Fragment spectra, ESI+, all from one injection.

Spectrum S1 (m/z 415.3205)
Large (30-100%) | 95.085 [C7H11+], 105.069 [C8H9+], 107.086 [C8H11+], 119.084, 131.086 [C10H11+], 145.102 [C11H13+], 147.116 [C11H15+], 159.115 [C12H15+], 161.135, 201.162, 213.163 [C16H21+], 221.153 [C14H21O2+], 241.194 [C18H25+], 397.310 [C27H41O2+ loss of H2O]
Best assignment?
The ion is C27H43O3+. Estimated probability 0.99. Eluted at 321 s.

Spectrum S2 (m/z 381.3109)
Large (30-100%) | 151.075 [C9H11O2+], 163.075 [C10H11O2+], 275.201, 292.228 [C18H30NO2+ loss of C4H11NO], 346.274 [C22H36NO2+ loss of H2O + NH3], 363.301 [C22H39N2O2+ loss of H2O]
Medium (5-30%) | 123.080 [C8H11O+], 135.081 [C9H11O+], 147.080 [C10H11O+], 175.111 [C12H15O+], 247.205 [C17H27O+], 257.192, 347.277, 364.301
Which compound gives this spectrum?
Tentative composition C22H41N2O3+. Estimated probability 0.55. Eluted at 308 s.

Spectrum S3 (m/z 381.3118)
Large (30-100%) | 135.080 [C9H11O+], 151.076 [C9H11O2+], 163.075 [C10H11O2+], 275.200, 292.228 [C18H30NO2+ loss of C4H11NO], 346.274 [C22H36NO2+ loss of H2O + NH3], 363.300 [C22H39N2O2+ loss of H2O]
Medium (5-30%) | 131.086 [C10H11+], 149.096 [C10H13O+], 165.090 [C10H13O2+], 247.204 [C17H27O+], 257.190, 347.274, 364.305
Annotation?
Tentative composition C22H41N2O3+. Estimated probability 0.55. Eluted at 309 s.

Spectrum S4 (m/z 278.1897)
Large (30-100%) | 91.054 [C7H7+], 105.068, 117.069 [C9H9+], 155.091, 178.077, 179.085 [C14H11+ loss of C6H13N], 191.086 [C15H11+ loss of C5H13N], 204.092, 205.100 [C16H13+ loss of C4H11N], 218.107, 233.133 [C18H17+ loss of C2H7N], 234.951
Medium (5-30%) | 120.080 [C8H10N+], 192.095
Annotation?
The ion is C20H24N+. Estimated probability 1.00. Eluted at 177 s.

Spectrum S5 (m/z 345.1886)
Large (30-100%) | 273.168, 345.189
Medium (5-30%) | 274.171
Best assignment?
Likely formula C15H30O7 ([M+Na]+, ion C15H30NaO7+). Estimated probability 0.98. Eluted at 228 s.
Possible structures for C15H30O7 [M+Na]+ (probability): 0.22 CC(O)COC(C)COC(C)COC(C)COCCC(=O)O | 0.12 CC(O)COC(C)COC(C)COC(C)COC(C)C(=O)O (in silico) | 0.07 CCCCOCCOCCOCCOCCOCCC(=O)O | 0.59 not listed

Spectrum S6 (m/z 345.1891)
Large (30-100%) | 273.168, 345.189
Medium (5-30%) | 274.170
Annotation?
Likely formula C15H30O7 ([M+Na]+, ion C15H30NaO7+). Estimated probability 0.98. Eluted at 230 s.
Possible structures for C15H30O7 [M+Na]+ (probability): 0.22 CC(O)COC(C)COC(C)COC(C)COCCC(=O)O | 0.12 CC(O)COC(C)COC(C)COC(C)COC(C)C(=O)O (in silico) | 0.07 CCCCOCCOCCOCCOCCOCCC(=O)O | 0.59 not listed

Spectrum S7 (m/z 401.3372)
Large (30-100%) | 348.289 [C22H38NO2+ loss of 2 H2O + NH3], 366.300 [C22H40NO3+ loss of H2O + NH3], 367.302, 383.326 [C22H43N2O3+ loss of H2O], 384.315, 401.336 [C22H45N2O4+ precursor]
Medium (5-30%) | 95.085 [C7H11+], 109.101 [C8H13+], 155.106 [C9H15O2+], 226.181 [C13H24NO2+], 242.173 [C13H24NO3+], 249.222, 365.317 [C22H41N2O2+ loss of 2 H2O], 385.313
Which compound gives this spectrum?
Likely formula C22H44N2O4 ([M+H]+, ion C22H45N2O4+). Estimated probability 0.88. Eluted at 273 s.

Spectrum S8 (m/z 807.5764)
Large (30-100%) | 413.269, 415.284
Medium (5-30%) | 357.280 [C24H37O2+], 414.271, 416.286, 433.293
What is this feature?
The ion is C48H80NaO8+. Likely class: Steroids and steroid derivatives. Estimated probability 0.96. Eluted at 364 s.

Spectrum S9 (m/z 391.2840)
Large (30-100%) | 133.101 [C10H13+], 145.101 [C11H13+], 147.116 [C11H15+], 161.133 [C12H17+], 207.137 [C13H19O2+], 213.164 [C16H21+], 355.262 [C24H35O2+ loss of 2 H2O]
Medium (5-30%) | 107.085 [C8H11+], 119.086 [C9H11+], 159.117 [C12H15+], 199.149 [C15H19+], 231.175 [C16H23O+], 247.169 [C16H23O2+], 356.265
What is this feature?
Likely formula C24H38O4 ([M+H]+, ion C24H39O4+). Estimated probability 0.78. Eluted at 315 s.
Possible structures (probability): 0.16 CC(CCC(=O)O)C1CCC2C3CC(=O)C4CC(O)CCC4(C)C3CCC12C as [M+H]+ | 0.06 3beta,7beta-Dihydroxychol-5-en-24-oic Acid, CC(CCC(=O)O)C1CCC2C3C(O)C=C4CC(O)CCC4(C)C3CCC12C as [M+H]+ | 0.04 Muricholic acid, CC(CCC(=O)O)C1CCC2C3C(O)C(O)C4CC(O)CCC4(C)C3CCC12C as [M+H-H2O]+ | 0.04 12alpha-hydroxy-3-oxo-5beta-cholan-24-oate, CC(CCC(=O)O)C1CCC2C3CCC4CC(=O)CCC4(C)C3CC(O)C12C as [M+H]+ | 0.70 not listed

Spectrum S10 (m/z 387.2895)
Large (30-100%) | 119.086 [C9H11+], 121.101 [C9H13+], 133.102 [C10H13+], 135.117 [C10H15+], 145.102 [C11H13+], 147.117 [C11H15+], 149.132 [C11H17+], 159.117 [C12H15+], 161.133 [C12H17+], 173.134 [C13H17+], 199.148 [C15H19+], 213.164 [C16H21+], 337.252 [C24H33O+ loss of CH6O2], 369.279 [C25H37O2+ loss of H2O]
Best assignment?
The ion is C25H39O3+. Estimated probability 1.00. Eluted at 335 s.

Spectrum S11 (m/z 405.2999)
Large (30-100%) | 145.102 [C11H13+], 147.116 [C11H15+], 159.117 [C12H15+], 185.132 [C14H17+], 201.163 [C15H21+], 213.163 [C16H21+], 215.179 [C16H23+], 245.154 [C16H21O2+], 309.256 [C23H33+ loss of C2H8O4], 325.252, 355.264 [C24H35O2+ loss of CH6O2]
Medium (5-30%) | 107.084, 161.131, 337.253 [C24H33O+ loss of CH8O3]
Identity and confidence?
Tentative: methyl (3alpha)-3-hydroxy-12-oxocholan-24-oate (C25H40O4, [M+H]+), COC(=O)CCC(C)C1CCC2C3CCC4CC(O)CCC4(C)C3CC(=O)C12C, or a close isomer. Eluted at 407 s.

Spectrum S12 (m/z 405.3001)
Large (30-100%) | 145.102 [C11H13+], 147.116 [C11H15+], 149.130, 159.117 [C12H15+], 161.132 [C12H17+], 175.149 [C13H19+], 187.149 [C14H19+], 199.147 [C15H19+], 213.164 [C16H21+], 215.181 [C16H23+], 245.154 [C16H21O2+], 309.262, 327.268 [C23H35O+ loss of C2H6O3], 355.265 [C24H35O2+ loss of CH6O2]
Which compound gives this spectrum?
The ion is C25H41O4+. Likely class: Steroids and steroid derivatives. Estimated probability 1.00. Eluted at 394 s.
Possible structures for C25H40O4 [M+H]+ (probability): 0.13 7b-Hydroxy-3-oxo-5b-cholan-24-oate, COC(=O)CCC(C)C1CCC2C3C(O)CC4CC(=O)CCC4(C)C3CCC12C | 0.13 methyl (3alpha)-3-hydroxy-12-oxocholan-24-oate, COC(=O)CCC(C)C1CCC2C3CCC4CC(O)CCC4(C)C3CC(=O)C12C | 0.74 not listed

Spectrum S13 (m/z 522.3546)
Large (30-100%) | 184.074 [C5H15NO4P+]
Medium (5-30%) | 104.107 [C5H14NO+], 124.999 [C2H6O4P+], 185.077, 522.355 [C26H53NO7P+ precursor]
Small (0-5%) | 504.344 [C26H51NO6P+ loss of H2O]
What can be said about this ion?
lysophosphatidylcholine; LPC 18:1; C26H52NO7P; [M+H]+. Eluted at 402 s.

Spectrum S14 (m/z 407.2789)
Large (30-100%) | 145.100 [C11H13+], 147.116 [C11H15+], 148.118, 157.102 [C12H13+], 197.133 [C15H17+], 199.147 [C15H19+], 213.165 [C16H21+], 227.144, 243.138, 259.169 [C17H23O2+], 307.242 [C23H31+], 335.237 [C24H31O+ loss of H8O4], 353.249 [C24H33O2+ loss of 3 H2O], 371.257 [C24H35O3+ loss of 2 H2O]
What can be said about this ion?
Tentative: 3-alpha-7-beta-12-keto (C24H38O5, [M+H]+), CC(CCC(=O)O)C1CCC2C3C(O)CC4CC(O)CCC4(C)C3CC(=O)C12C, or a close isomer. Eluted at 299 s.

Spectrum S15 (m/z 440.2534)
Large (30-100%) | 147.044 [C9H7O2+], 206.118 [C12H16NO2+], 294.217 [C16H28N3O2+]
Medium (5-30%) | 107.048, 119.049 [C8H7O+], 148.048, 187.143 [C9H19N2O2+], 205.132 [C12H17N2O+], 207.121, 223.145 [C12H19N2O2+], 277.190 [C16H25N2O2+], 278.194, 295.220, 440.253 [C25H34N3O4+ precursor]
Annotation?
Likely formula C25H33N3O4 ([M+H]+, ion C25H34N3O4+). Likely class: Cinnamic acids and derivatives. Estimated probability 0.96. Eluted at 193 s.
Possible structures for C25H33N3O4 [M+H]+ (probability): 0.13 NCCCCN(CCCNC(=O)CCc1ccc(O)cc1)C(=O)C=Cc1ccc(O)cc1 (in silico) | 0.09 O=C(C=Cc1ccc(O)cc1)NCCCCNCCCNC(=O)CCc1ccc(O)cc1 (in silico) | 0.78 not listed

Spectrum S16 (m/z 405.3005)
Large (30-100%) | 145.102 [C11H13+], 309.258 [C23H33+ loss of C2H8O4], 355.263 [C24H35O2+ loss of CH6O2]
Medium (5-30%) | 133.101 [C10H13+], 147.116 [C11H15+], 149.133 [C11H17+], 159.117 [C12H15+], 161.134 [C12H17+], 199.149 [C15H19+], 201.164 [C15H21+], 215.180 [C16H23+], 310.260, 337.252 [C24H33O+ loss of CH8O3], 369.277 [C25H37O2+ loss of 2 H2O]
Identity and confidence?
[M+H]+, C25H40O4, COC(=O)CCC(C)C1CCC2C3CCC4CC(O)CCC4(C)C3CC(=O)C12C, methyl (3alpha)-3-hydroxy-12-oxocholan-24-oate [level 2]. Eluted at 398 s.

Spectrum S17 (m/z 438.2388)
Large (30-100%) | 147.044 [C9H7O2+], 204.102 [C12H14NO2+], 292.202 [C16H26N3O2+]
Medium (5-30%) | 119.049 [C8H7O+], 148.047, 203.118 [C12H15N2O+], 205.106, 221.128 [C12H17N2O2+], 275.175 [C16H23N2O2+], 291.067, 348.123, 419.196, 436.225, 438.238 [C25H32N3O4+ precursor]
Which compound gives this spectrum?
Formula C25H31N3O4, ion [M+H]+. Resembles Dicoumaroyl Spermidine (O=C(C=Cc1ccc(O)cc1)NCCCCNCCCNC(=O)C=Cc1ccc(O)cc1) but not peak for peak; possibly an isomer. Eluted at 202 s.

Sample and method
Organism or sample type: Mus musculus
Acquired on: maXis
Method: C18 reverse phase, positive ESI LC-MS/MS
Material: feces
Time: day after treatment: d10
Treatment: 2FL in drinking water
Treatment stage: Post-treatment
Keywords: Metabolomics
MassIVE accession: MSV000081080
